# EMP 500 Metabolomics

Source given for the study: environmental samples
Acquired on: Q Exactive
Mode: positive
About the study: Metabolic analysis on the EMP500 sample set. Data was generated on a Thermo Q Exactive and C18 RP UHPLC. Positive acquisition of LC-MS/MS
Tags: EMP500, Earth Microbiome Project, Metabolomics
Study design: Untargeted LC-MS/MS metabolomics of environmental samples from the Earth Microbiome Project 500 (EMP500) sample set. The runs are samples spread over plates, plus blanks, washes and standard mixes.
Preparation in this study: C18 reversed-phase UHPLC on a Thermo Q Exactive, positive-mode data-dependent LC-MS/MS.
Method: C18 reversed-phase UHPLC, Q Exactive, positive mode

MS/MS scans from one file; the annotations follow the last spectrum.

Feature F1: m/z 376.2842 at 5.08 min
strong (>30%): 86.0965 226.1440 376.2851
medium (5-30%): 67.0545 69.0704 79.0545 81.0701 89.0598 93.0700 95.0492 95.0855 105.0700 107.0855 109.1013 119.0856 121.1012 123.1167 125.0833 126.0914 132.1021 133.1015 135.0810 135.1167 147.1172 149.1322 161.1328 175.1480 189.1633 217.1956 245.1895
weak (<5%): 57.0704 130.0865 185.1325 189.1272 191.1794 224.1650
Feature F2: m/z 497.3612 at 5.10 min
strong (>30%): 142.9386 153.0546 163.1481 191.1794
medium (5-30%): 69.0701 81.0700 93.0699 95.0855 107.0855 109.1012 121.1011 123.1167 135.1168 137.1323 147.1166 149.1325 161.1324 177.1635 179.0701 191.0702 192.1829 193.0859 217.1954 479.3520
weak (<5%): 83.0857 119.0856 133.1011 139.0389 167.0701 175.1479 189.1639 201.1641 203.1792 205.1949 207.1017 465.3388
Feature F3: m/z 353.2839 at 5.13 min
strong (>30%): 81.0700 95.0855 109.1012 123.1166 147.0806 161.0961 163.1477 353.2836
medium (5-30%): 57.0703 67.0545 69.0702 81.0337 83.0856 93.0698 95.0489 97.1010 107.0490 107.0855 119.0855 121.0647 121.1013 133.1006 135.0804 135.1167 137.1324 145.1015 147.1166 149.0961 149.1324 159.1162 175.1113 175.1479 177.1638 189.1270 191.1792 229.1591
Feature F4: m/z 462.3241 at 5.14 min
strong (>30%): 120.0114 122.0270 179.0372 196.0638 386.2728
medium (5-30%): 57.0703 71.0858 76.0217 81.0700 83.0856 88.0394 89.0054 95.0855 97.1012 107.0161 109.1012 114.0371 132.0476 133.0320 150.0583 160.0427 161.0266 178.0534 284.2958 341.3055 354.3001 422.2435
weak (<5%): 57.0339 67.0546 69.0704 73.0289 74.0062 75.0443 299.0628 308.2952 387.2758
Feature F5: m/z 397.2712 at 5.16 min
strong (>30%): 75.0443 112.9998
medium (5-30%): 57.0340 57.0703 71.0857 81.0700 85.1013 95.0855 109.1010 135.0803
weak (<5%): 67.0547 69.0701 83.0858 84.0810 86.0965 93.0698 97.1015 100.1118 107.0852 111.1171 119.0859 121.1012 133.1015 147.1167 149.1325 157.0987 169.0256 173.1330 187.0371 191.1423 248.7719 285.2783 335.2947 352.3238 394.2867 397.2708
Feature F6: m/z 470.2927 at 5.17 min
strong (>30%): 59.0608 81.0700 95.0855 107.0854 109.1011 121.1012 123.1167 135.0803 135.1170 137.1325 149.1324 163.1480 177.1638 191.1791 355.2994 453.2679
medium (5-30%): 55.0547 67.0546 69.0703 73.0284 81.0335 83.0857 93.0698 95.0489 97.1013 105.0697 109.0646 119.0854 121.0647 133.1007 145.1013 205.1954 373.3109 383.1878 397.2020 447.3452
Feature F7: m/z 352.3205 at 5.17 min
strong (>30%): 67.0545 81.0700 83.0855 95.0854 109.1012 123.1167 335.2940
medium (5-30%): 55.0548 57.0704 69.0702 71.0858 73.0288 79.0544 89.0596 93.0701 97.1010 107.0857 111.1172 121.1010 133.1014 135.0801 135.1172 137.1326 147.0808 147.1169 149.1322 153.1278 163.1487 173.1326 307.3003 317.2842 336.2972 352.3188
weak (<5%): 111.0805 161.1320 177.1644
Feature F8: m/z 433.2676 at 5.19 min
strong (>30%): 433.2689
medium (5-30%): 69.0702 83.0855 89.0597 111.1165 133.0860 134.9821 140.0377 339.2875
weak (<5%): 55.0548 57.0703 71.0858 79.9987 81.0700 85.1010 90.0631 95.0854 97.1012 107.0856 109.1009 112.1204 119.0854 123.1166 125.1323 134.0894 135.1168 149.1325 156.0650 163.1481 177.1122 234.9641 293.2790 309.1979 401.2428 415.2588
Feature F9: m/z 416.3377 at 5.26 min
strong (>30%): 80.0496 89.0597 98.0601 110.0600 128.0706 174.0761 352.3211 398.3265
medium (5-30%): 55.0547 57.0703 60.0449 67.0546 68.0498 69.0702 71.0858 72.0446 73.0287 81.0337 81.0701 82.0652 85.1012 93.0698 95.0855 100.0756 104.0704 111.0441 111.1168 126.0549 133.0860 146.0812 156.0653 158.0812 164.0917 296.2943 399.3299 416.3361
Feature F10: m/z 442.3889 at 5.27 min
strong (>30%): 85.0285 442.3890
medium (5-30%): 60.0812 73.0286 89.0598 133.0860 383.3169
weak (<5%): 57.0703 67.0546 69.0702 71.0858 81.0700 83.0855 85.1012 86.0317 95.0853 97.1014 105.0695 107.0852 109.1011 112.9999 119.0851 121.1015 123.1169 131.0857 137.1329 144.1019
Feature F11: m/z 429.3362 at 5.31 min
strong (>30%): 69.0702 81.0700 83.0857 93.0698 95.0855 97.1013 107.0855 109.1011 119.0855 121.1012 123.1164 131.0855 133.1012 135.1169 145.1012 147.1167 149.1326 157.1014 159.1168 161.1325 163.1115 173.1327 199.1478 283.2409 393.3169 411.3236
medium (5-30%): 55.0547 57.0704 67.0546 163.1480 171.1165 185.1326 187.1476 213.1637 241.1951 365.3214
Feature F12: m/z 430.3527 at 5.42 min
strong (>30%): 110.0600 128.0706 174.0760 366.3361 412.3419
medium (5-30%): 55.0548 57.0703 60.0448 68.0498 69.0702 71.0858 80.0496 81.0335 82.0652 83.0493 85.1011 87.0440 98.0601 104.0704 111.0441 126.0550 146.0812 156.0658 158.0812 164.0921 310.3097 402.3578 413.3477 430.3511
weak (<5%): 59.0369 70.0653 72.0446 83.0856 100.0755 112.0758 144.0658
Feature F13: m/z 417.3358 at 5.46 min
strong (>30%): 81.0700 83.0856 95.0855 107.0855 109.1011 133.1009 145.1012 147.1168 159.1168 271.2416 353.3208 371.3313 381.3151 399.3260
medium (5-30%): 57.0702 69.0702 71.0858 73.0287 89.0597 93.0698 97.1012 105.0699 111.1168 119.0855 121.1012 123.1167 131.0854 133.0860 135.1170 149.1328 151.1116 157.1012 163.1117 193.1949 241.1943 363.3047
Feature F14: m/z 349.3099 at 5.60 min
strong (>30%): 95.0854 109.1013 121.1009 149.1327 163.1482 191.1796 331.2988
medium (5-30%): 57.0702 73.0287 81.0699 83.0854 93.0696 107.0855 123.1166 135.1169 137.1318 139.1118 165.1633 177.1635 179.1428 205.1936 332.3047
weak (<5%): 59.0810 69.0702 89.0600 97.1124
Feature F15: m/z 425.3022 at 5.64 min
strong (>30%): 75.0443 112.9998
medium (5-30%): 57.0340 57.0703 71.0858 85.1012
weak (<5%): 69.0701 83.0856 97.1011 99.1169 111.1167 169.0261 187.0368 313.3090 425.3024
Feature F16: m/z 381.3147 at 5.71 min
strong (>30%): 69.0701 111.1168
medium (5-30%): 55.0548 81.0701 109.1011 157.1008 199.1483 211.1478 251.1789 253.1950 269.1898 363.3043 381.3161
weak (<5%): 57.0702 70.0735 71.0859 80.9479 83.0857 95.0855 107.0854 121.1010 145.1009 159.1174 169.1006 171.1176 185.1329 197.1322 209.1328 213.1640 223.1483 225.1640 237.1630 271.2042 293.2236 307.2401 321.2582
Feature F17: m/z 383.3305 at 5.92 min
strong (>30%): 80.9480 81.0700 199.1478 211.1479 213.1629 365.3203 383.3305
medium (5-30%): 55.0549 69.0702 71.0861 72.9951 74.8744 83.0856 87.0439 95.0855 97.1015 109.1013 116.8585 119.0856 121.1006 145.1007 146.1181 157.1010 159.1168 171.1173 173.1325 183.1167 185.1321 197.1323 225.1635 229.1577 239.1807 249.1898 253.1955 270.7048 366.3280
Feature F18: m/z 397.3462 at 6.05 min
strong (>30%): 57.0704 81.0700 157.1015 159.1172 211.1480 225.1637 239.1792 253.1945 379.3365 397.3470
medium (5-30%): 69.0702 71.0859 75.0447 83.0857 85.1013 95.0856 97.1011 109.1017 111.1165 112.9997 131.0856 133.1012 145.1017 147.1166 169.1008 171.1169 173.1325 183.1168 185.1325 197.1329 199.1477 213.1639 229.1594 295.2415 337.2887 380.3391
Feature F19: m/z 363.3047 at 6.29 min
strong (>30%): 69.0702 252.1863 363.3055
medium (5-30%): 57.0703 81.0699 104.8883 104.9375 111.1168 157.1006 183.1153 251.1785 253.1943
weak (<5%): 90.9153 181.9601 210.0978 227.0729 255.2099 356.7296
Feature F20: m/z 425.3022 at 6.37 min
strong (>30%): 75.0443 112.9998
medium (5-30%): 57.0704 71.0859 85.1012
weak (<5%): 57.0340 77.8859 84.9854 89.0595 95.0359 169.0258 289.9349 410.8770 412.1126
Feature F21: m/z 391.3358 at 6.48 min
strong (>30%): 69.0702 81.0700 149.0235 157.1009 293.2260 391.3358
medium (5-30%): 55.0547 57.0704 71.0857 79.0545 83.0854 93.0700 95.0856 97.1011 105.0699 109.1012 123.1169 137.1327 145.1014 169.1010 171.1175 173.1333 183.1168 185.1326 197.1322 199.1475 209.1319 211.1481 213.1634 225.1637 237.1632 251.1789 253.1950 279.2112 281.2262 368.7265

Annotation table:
F1 (376.2842): Tentative composition C23H38NO3+.
Assigned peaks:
  57.0704 C4H9+
  67.0545 C5H7+
  69.0704 C5H9+
  79.0545 C6H7+
  81.0701 C6H9+
  86.0965 C5H12N+
  93.0700 C7H9+
  95.0492 C6H7O+
  95.0855 C7H11+
  105.0700 C8H9+
  107.0855 C8H11+
  109.1013 C8H13+
  119.0856 C9H11+
  121.1012 C9H13+
  123.1167 C9H15+
  126.0914 C7H12NO+
  132.1021 C6H14NO2+
  133.1015 C10H13+
  135.0810 C9H11O+
  135.1167 C10H15+
  147.1172 C11H15+
  149.1322 C11H17+
  161.1328 C12H17+
  175.1480 C13H19+
  185.1325 C14H17+ (C9H21NO3 lost)
  189.1633 C14H21+ (C9H17NO3 lost)
  217.1956 C16H25+ (C7H13NO3 lost)
  226.1440 C12H20NO3+ (C11H18 lost)
  245.1895 C17H25O+ (C6H13NO2 lost)
  376.2851 C23H38NO3+ (precursor)
F2 (497.3612): Composition C32H49O4+; not identified further.
Assigned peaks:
  69.0701 C5H9+
  81.0700 C6H9+
  93.0699 C7H9+
  95.0855 C7H11+
  107.0855 C8H11+
  109.1012 C8H13+
  119.0856 C9H11+
  121.1011 C9H13+
  123.1167 C9H15+
  133.1011 C10H13+
  135.1168 C10H15+
  137.1323 C10H17+
  139.0389 C7H7O3+
  147.1166 C11H15+
  149.1325 C11H17+
  153.0546 C8H9O3+
  161.1324 C12H17+
  163.1481 C12H19+
  167.0701 C9H11O3+
  175.1479 C13H19+
  177.1635 C13H21+
  179.0701 C10H11O3+
  189.1639 C14H21+
  191.0702 C11H11O3+
  191.1794 C14H23+
  193.0859 C11H13O3+
  201.1641 C15H21+
  203.1792 C15H23+
  205.1949 C15H25+
  207.1017 C12H15O3+
  217.1954 C16H25+
  479.3520 C32H47O3+ (H2O lost)
F3 (353.2839): Composition C25H37O+; not identified further.
Assigned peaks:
  57.0703 C4H9+
  67.0545 C5H7+
  69.0702 C5H9+
  81.0337 C5H5O+
  81.0700 C6H9+
  83.0856 C6H11+
  93.0698 C7H9+
  95.0489 C6H7O+
  95.0855 C7H11+
  97.1010 C7H13+
  107.0490 C7H7O+
  107.0855 C8H11+
  109.1012 C8H13+
  119.0855 C9H11+
  121.0647 C8H9O+
  121.1013 C9H13+
  123.1166 C9H15+
  133.1006 C10H13+
  135.0804 C9H11O+
  135.1167 C10H15+
  137.1324 C10H17+
  145.1015 C11H13+
  147.0806 C10H11O+
  147.1166 C11H15+
  149.0961 C10H13O+
  149.1324 C11H17+
  159.1162 C12H15+ (C13H22O lost)
  161.0961 C11H13O+ (C14H24 lost)
  163.1477 C12H19+ (C13H18O lost)
  175.1113 C12H15O+ (C13H22 lost)
  175.1479 C13H19+ (C12H18O lost)
  177.1638 C13H21+ (C12H16O lost)
  189.1270 C13H17O+ (C12H20 lost)
  191.1792 C14H23+ (C11H14O lost)
  229.1591 C16H21O+ (C9H16 lost)
  353.2836 C25H37O+ (precursor)
F4 (462.3241): Likely formula C24H47NO5S ([M+H]+, ion C24H48NO5S+). Likely class: Carboxylic acids and derivatives.
Candidates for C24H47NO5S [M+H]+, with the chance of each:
  CCCCCCCCCCCCCCCCCC(=O)NC(CSCC(O)CO)C(=O)O (49%)
  CCCCCCCCCCCCCCCCCC(=O)NC(CSC(CO)CO)C(=O)O (6%)
  something else (45%)
Assigned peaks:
  57.0703 C4H9+
  71.0858 C5H11+
  76.0217 C2H6NS+
  81.0700 C6H9+
  83.0856 C6H11+
  88.0394 C3H6NO2+
  89.0054 C3H5OS+
  95.0855 C7H11+
  97.1012 C7H13+
  107.0161 C3H7O2S+
  109.1012 C8H13+
  114.0371 C5H8NS+
  120.0114 C3H6NO2S+
  122.0270 C3H8NO2S+
  132.0476 C5H10NOS+
  133.0320 C5H9O2S+
  150.0583 C5H12NO2S+
  160.0427 C6H10NO2S+
  161.0266 C6H9O3S+
  178.0534 C6H12NO3S+
  179.0372 C6H11O4S+
  196.0638 C6H14NO4S+
  284.2958 C18H38NO+ (C6H10O4S lost)
  341.3055 C21H41O3+ (C3H7NO2S lost)
  354.3001 C21H40NO3+ (C3H8O2S lost)
  386.2728 C21H40NO3S+ (C3H8O2 lost)
F5 (397.2712): Likely formula C19H41O6P ([M+H]+, ion C19H42O6P+). Likely class: Glycerophospholipids.
Candidates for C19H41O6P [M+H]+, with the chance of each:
  CCCCCCCCCCCCCCCOCC(O)COP(=O)(O)OC (in silico) (13%)
  something else (87%)
Assigned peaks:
  57.0340 C3H5O+
  57.0703 C4H9+
  71.0857 C5H11+
  75.0443 C3H7O2+
  81.0700 C6H9+
  83.0858 C6H11+
  85.1013 C6H13+
  95.0855 C7H11+
  109.1010 C8H13+
  112.9998 CH6O4P+
  135.0803 C9H11O+
  169.0256 C4H10O5P+
  191.1423 C13H19O+
  397.2708 C19H42O6P+ (precursor)
F6 (470.2927): Likely formula C25H40O5S ([M+NH4]+, ion C25H44NO5S+).
Candidates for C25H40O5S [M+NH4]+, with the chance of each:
  halisulfate-7, CC1CCC2C(=CCCC2(C)C)C1(C)CCC(CCCc1ccoc1)COS(=O)(=O)O (10%)
  C=C1CCCC2C1(C)CCC(C)C2(C)CCC(CCCc1ccoc1)COS(=O)(=O)O (5%)
  something else (85%)
Assigned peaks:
  55.0547 C4H7+
  67.0546 C5H7+
  69.0703 C5H9+
  73.0284 C3H5O2+
  81.0335 C5H5O+
  81.0700 C6H9+
  83.0857 C6H11+
  93.0698 C7H9+
  95.0489 C6H7O+
  95.0855 C7H11+
  97.1013 C7H13+
  105.0697 C8H9+
  107.0854 C8H11+
  109.0646 C7H9O+
  109.1011 C8H13+
  119.0854 C9H11+
  121.0647 C8H9O+
  121.1012 C9H13+
  123.1167 C9H15+
  133.1007 C10H13+
  135.0803 C9H11O+
  135.1170 C10H15+
  137.1325 C10H17+
  145.1013 C11H13+
  149.1324 C11H17+
  163.1480 C12H19+
  177.1638 C13H21+
  191.1791 C14H23+
  205.1954 C15H25+
  373.3109 C25H41O2+ (H3NO3S lost)
  383.1878 C20H31O5S+ (C5H13N lost)
  453.2679 C25H41O5S+ (NH3 lost)
F7 (352.3205): Likely formula C22H38O2 ([M+NH4]+, ion C22H42NO2+). Likely class: Fatty Acyls.
Assigned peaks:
  55.0548 C4H7+
  57.0704 C4H9+
  67.0545 C5H7+
  69.0702 C5H9+
  71.0858 C5H11+
  73.0288 C3H5O2+
  79.0544 C6H7+
  81.0700 C6H9+
  83.0855 C6H11+
  93.0701 C7H9+
  95.0854 C7H11+
  97.1010 C7H13+
  107.0857 C8H11+
  109.1012 C8H13+
  111.0805 C7H11O+
  111.1172 C8H15+
  121.1010 C9H13+
  123.1167 C9H15+
  133.1014 C10H13+
  135.0801 C9H11O+
  135.1172 C10H15+
  137.1326 C10H17+
  147.0808 C10H11O+
  147.1169 C11H15+
  149.1322 C11H17+
  153.1278 C10H17O+ (C12H25NO lost)
  161.1320 C12H17+ (C10H25NO2 lost)
  163.1487 C12H19+ (C10H23NO2 lost)
  173.1326 C13H17+ (C9H25NO2 lost)
  177.1644 C13H21+ (C9H21NO2 lost)
  307.3003 C21H39O+ (CH3NO lost)
  317.2842 C22H37O+ (H2O + NH3 lost)
  335.2940 C22H39O2+ (NH3 lost)
  352.3188 C22H42NO2+ (precursor)
F8 (433.2676): Likely formula C20H43O6P ([M+Na]+, ion C20H43NaO6P+). Likely class: Glycerophospholipids.
Assigned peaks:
  55.0548 C4H7+
  57.0703 C4H9+
  69.0702 C5H9+
  71.0858 C5H11+
  81.0700 C6H9+
  83.0855 C6H11+
  85.1010 C6H13+
  89.0597 C4H9O2+
  95.0854 C7H11+
  97.1012 C7H13+
  107.0856 C8H11+
  109.1009 C8H13+
  111.1165 C8H15+
  119.0854 C9H11+
  123.1166 C9H15+
  125.1323 C9H17+
  133.0860 C6H13O3+
  134.9821 CH5NaO4P+
  135.1168 C10H15+
  149.1325 C11H17+
  163.1481 C12H19+
  339.2875 C19H40NaO3+ (CH3O3P lost)
  401.2428 C19H39NaO5P+ (CH4O lost)
  415.2588 C20H41NaO5P+ (H2O lost)
  433.2689 C20H43NaO6P+ (precursor)
F9 (416.3377): Composition C23H46NO5+; not identified further.
Assigned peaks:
  55.0547 C4H7+
  57.0703 C4H9+
  60.0449 C2H6NO+
  67.0546 C5H7+
  68.0498 C4H6N+
  69.0702 C5H9+
  71.0858 C5H11+
  72.0446 C3H6NO+
  73.0287 C3H5O2+
  80.0496 C5H6N+
  81.0337 C5H5O+
  81.0701 C6H9+
  82.0652 C5H8N+
  85.1012 C6H13+
  93.0698 C7H9+
  95.0855 C7H11+
  98.0601 C5H8NO+
  100.0756 C5H10NO+
  104.0704 C4H10NO2+
  110.0600 C6H8NO+
  111.0441 C6H7O2+
  111.1168 C8H15+
  126.0549 C6H8NO2+
  128.0706 C6H10NO2+
  146.0812 C6H12NO3+
  156.0653 C7H10NO3+
  158.0812 C7H12NO3+
  164.0917 C6H14NO4+
  174.0761 C7H12NO4+
  296.2943 C19H38NO+ (C4H8O4 lost)
  352.3211 C22H42NO2+ (CH2O2 + H2O lost)
  398.3265 C23H44NO4+ (H2O lost)
  416.3361 C23H46NO5+ (precursor)
F10 (442.3889): CAR 19:0, C26H51NO4, [M+H]+; acylcarnitine by its class-specific fragments.
Assigned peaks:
  57.0703 C4H9+
  60.0812 C3H10N+
  73.0286 C3H5O2+
  85.0285 C4H5O2+
  95.0853 C7H11+
  383.3169 C23H43O4+ (C3H9N lost)
  442.3890 C26H52NO4+ (precursor)
F11 (429.3362): Likely formula C28H44O3 ([M+H]+, ion C28H45O3+).
Assigned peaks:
  55.0547 C4H7+
  57.0704 C4H9+
  67.0546 C5H7+
  69.0702 C5H9+
  81.0700 C6H9+
  83.0857 C6H11+
  93.0698 C7H9+
  95.0855 C7H11+
  97.1013 C7H13+
  107.0855 C8H11+
  109.1011 C8H13+
  119.0855 C9H11+
  121.1012 C9H13+
  123.1164 C9H15+
  131.0855 C10H11+
  133.1012 C10H13+
  135.1169 C10H15+
  145.1012 C11H13+
  147.1167 C11H15+
  149.1326 C11H17+
  157.1014 C12H13+
  159.1168 C12H15+
  161.1325 C12H17+
  163.1115 C11H15O+
  163.1480 C12H19+
  171.1165 C13H15+
  173.1327 C13H17+
  185.1326 C14H17+
  187.1476 C14H19+
  199.1478 C15H19+
  213.1637 C16H21+
  241.1951 C18H25+ (C10H20O3 lost)
  283.2409 C21H31+ (C7H14O3 lost)
  365.3214 C27H41+ (CH2O2 + H2O lost)
  393.3169 C28H41O+ (2 H2O lost)
F12 (430.3527): Likely formula C24H47NO5 ([M+H]+, ion C24H48NO5+).
Assigned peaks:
  55.0548 C4H7+
  57.0703 C4H9+
  60.0448 C2H6NO+
  68.0498 C4H6N+
  69.0702 C5H9+
  70.0653 C4H8N+
  71.0858 C5H11+
  72.0446 C3H6NO+
  80.0496 C5H6N+
  81.0335 C5H5O+
  82.0652 C5H8N+
  83.0493 C5H7O+
  83.0856 C6H11+
  85.1011 C6H13+
  87.0440 C4H7O2+
  98.0601 C5H8NO+
  100.0755 C5H10NO+
  104.0704 C4H10NO2+
  110.0600 C6H8NO+
  111.0441 C6H7O2+
  112.0758 C6H10NO+
  126.0550 C6H8NO2+
  128.0706 C6H10NO2+
  146.0812 C6H12NO3+
  156.0658 C7H10NO3+
  158.0812 C7H12NO3+
  164.0921 C6H14NO4+
  174.0760 C7H12NO4+
  310.3097 C20H40NO+ (C4H8O4 lost)
  366.3361 C23H44NO2+ (CH2O2 + H2O lost)
  402.3578 C23H48NO4+ (CO lost)
  412.3419 C24H46NO4+ (H2O lost)
  430.3511 C24H48NO5+ (precursor)
F13 (417.3358): Level 3: related to the [M+H-H2O]+ ion of cholestan-6-oxo-3,5-diol (LMST01010126), CC(C)CCCC(C)C1CCC2C3CC(=O)C4(O)CC(O)CCC4(C)C3CCC12C, with +O (+15.9949 Da). That gives C27H45O3+. Treat the relationship as a lead only.
Assigned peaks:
  57.0702 C4H9+
  69.0702 C5H9+
  71.0858 C5H11+
  81.0700 C6H9+
  83.0856 C6H11+
  93.0698 C7H9+
  95.0855 C7H11+
  97.1012 C7H13+
  105.0699 C8H9+
  107.0855 C8H11+
  109.1011 C8H13+
  111.1168 C8H15+
  119.0855 C9H11+
  121.1012 C9H13+
  123.1167 C9H15+
  131.0854 C10H11+
  133.1009 C10H13+
  135.1170 C10H15+
  145.1012 C11H13+
  147.1168 C11H15+
  149.1328 C11H17+
  151.1116 C10H15O+
  157.1012 C12H13+
  159.1168 C12H15+
  163.1117 C11H15O+
  381.3151 C27H41O+ (2 H2O lost)
  399.3260 C27H43O2+ (H2O lost)
F14 (349.3099): Composition C23H41O2+; not identified further.
Assigned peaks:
  57.0702 C4H9+
  69.0702 C5H9+
  73.0287 C3H5O2+
  81.0699 C6H9+
  83.0854 C6H11+
  93.0696 C7H9+
  95.0854 C7H11+
  107.0855 C8H11+
  109.1013 C8H13+
  121.1009 C9H13+
  123.1166 C9H15+
  135.1169 C10H15+
  137.1318 C10H17+
  139.1118 C9H15O+
  149.1327 C11H17+
  163.1482 C12H19+ (C11H22O2 lost)
  165.1633 C12H21+ (C11H20O2 lost)
  177.1635 C13H21+ (C10H20O2 lost)
  179.1428 C12H19O+ (C11H22O lost)
  191.1796 C14H23+ (C9H18O2 lost)
  331.2988 C23H39O+ (H2O lost)
F15 (425.3022): Likely formula C21H45O6P ([M+H]+, ion C21H46O6P+). Likely class: Glycerophospholipids.
Candidates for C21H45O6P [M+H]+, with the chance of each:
  CCCCCCCCCCCCCCCCCOCC(O)COP(=O)(O)OC (in silico) (15%)
  COP(=O)(O)OCC(O)COCCCCCCCCCCCCCCC(C)C (in silico) (3%)
  CCCCCCCC(C)CCCCCCCCOCC(O)COP(=O)(O)OC (in silico) (3%)
  something else (79%)
Assigned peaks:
  57.0340 C3H5O+
  57.0703 C4H9+
  71.0858 C5H11+
  75.0443 C3H7O2+
  85.1012 C6H13+
  112.9998 CH6O4P+
  425.3024 C21H46O6P+ (precursor)
F16 (381.3147): Composition C27H41O+; not identified further. Likely class: Steroids and steroid derivatives.
Assigned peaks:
  55.0548 C4H7+
  69.0701 C5H9+
  81.0701 C6H9+
  95.0855 C7H11+
  109.1011 C8H13+
  111.1168 C8H15+
  157.1008 C12H13+
  197.1322 C15H17+ (C12H24O lost)
  199.1483 C15H19+ (C12H22O lost)
  211.1478 C16H19+ (C11H22O lost)
  213.1640 C16H21+ (C11H20O lost)
  251.1789 C19H23+ (C8H18O lost)
  253.1950 C19H25+ (C8H16O lost)
  269.1898 C19H25O+ (C8H16 lost)
  363.3043 C27H39+ (H2O lost)
  381.3161 C27H41O+ (precursor)
F17 (383.3305): Composition C27H43O+; not identified further. Likely class: Steroids and steroid derivatives.
Assigned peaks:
  55.0549 C4H7+
  69.0702 C5H9+
  71.0861 C5H11+
  81.0700 C6H9+
  83.0856 C6H11+
  95.0855 C7H11+
  97.1015 C7H13+
  109.1013 C8H13+
  119.0856 C9H11+
  121.1006 C9H13+
  145.1007 C11H13+
  157.1010 C12H13+
  159.1168 C12H15+
  171.1173 C13H15+
  173.1325 C13H17+
  183.1167 C14H15+
  185.1321 C14H17+ (C13H26O lost)
  197.1323 C15H17+ (C12H26O lost)
  199.1478 C15H19+ (C12H24O lost)
  211.1479 C16H19+ (C11H24O lost)
  213.1629 C16H21+ (C11H22O lost)
  225.1635 C17H21+ (C10H22O lost)
  229.1577 C16H21O+ (C11H22 lost)
  253.1955 C19H25+ (C8H18O lost)
  365.3203 C27H41+ (H2O lost)
  383.3305 C27H43O+ (precursor)
F18 (397.3462): Composition C28H45O+; not identified further. Likely class: Steroids and steroid derivatives.
Assigned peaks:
  57.0704 C4H9+
  69.0702 C5H9+
  71.0859 C5H11+
  81.0700 C6H9+
  83.0857 C6H11+
  85.1013 C6H13+
  95.0856 C7H11+
  97.1011 C7H13+
  109.1017 C8H13+
  111.1165 C8H15+
  131.0856 C10H11+
  133.1012 C10H13+
  145.1017 C11H13+
  147.1166 C11H15+
  157.1015 C12H13+
  159.1172 C12H15+
  169.1008 C13H13+
  171.1169 C13H15+
  173.1325 C13H17+
  183.1168 C14H15+
  185.1325 C14H17+
  197.1329 C15H17+
  199.1477 C15H19+ (C13H26O lost)
  211.1480 C16H19+ (C12H26O lost)
  213.1639 C16H21+ (C12H24O lost)
  225.1637 C17H21+ (C11H24O lost)
  229.1594 C16H21O+ (C12H24 lost)
  239.1792 C18H23+ (C10H22O lost)
  253.1945 C19H25+ (C9H20O lost)
  295.2415 C22H31+ (C6H14O lost)
  337.2887 C25H37+ (C3H8O lost)
  379.3365 C28H43+ (H2O lost)
  397.3470 C28H45O+ (precursor)
F19 (363.3047): Composition C27H39+; not identified further. Likely class: Steroids and steroid derivatives.
Assigned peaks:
  57.0703 C4H9+
  69.0702 C5H9+
  81.0699 C6H9+
  111.1168 C8H15+
  157.1006 C12H13+
  251.1785 C19H23+ (C8H16 lost)
  252.1863 C19H24+•
  253.1943 C19H25+ (C8H14 lost)
  255.2099 C19H27+ (C8H12 lost)
  363.3055 C27H39+ (precursor)
F20 (425.3022): Likely formula C21H45O6P ([M+H]+, ion C21H46O6P+). Likely class: Glycerophospholipids.
Candidates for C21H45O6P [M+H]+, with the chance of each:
  CCCCCCCCCCCCCCCCCOCC(O)COP(=O)(O)OC (in silico) (15%)
  COP(=O)(O)OCC(O)COCCCCCCCCCCCCCCC(C)C (in silico) (3%)
  CCCCCCCC(C)CCCCCCCCOCC(O)COP(=O)(O)OC (in silico) (3%)
  something else (79%)
Assigned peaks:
  57.0704 C4H9+
  71.0859 C5H11+
  75.0443 C3H7O2+
  85.1012 C6H13+
  112.9998 CH6O4P+
F21 (391.3358): Composition C29H43+; not identified further. Likely class: Steroids and steroid derivatives.
Assigned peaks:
  55.0547 C4H7+
  57.0704 C4H9+
  69.0702 C5H9+
  71.0857 C5H11+
  79.0545 C6H7+
  81.0700 C6H9+
  83.0854 C6H11+
  93.0700 C7H9+
  95.0856 C7H11+
  97.1011 C7H13+
  105.0699 C8H9+
  109.1012 C8H13+
  123.1169 C9H15+
  137.1327 C10H17+
  145.1014 C11H13+
  157.1009 C12H13+
  169.1010 C13H13+
  171.1175 C13H15+
  173.1333 C13H17+
  183.1168 C14H15+
  185.1326 C14H17+
  197.1322 C15H17+ (C14H26 lost)
  199.1475 C15H19+ (C14H24 lost)
  209.1319 C16H17+ (C13H26 lost)
  211.1481 C16H19+ (C13H24 lost)
  213.1634 C16H21+ (C13H22 lost)
  225.1637 C17H21+ (C12H22 lost)
  237.1632 C18H21+ (C11H22 lost)
  251.1789 C19H23+ (C10H20 lost)
  253.1950 C19H25+ (C10H18 lost)
  279.2112 C21H27+ (C8H16 lost)
  281.2262 C21H29+ (C8H14 lost)
  293.2260 C22H29+ (C7H14 lost)
  391.3358 C29H43+ (precursor)
